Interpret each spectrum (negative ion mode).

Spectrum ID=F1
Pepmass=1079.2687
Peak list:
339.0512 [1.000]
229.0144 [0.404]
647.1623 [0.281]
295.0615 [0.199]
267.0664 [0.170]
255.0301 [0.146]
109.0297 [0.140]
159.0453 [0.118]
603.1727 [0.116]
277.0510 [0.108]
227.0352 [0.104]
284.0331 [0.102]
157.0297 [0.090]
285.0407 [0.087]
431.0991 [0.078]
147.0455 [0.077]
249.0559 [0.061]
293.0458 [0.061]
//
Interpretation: No annotation. Collision energy 27.5.

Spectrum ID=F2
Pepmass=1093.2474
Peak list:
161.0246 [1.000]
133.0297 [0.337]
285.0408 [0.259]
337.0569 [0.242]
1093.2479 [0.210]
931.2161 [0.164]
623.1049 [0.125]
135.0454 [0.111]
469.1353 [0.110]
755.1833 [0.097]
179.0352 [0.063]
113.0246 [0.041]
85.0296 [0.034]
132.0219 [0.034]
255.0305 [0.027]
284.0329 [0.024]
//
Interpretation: Not annotated. Collision energy 27.5.

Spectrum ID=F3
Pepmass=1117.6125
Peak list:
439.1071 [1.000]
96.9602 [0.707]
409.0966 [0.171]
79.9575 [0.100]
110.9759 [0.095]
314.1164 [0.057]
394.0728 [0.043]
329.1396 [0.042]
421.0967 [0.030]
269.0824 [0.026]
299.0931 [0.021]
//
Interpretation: Unknown. Collision energy 27.5.

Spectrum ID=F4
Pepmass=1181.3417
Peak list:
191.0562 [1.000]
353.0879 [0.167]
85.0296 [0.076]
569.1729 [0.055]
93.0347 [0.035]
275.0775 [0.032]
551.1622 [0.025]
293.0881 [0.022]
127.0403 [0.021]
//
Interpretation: No annotation. Collision energy 27.5.

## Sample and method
Study organism: Clematis chinensis
Mass spectrometer: Q Exactive
Title: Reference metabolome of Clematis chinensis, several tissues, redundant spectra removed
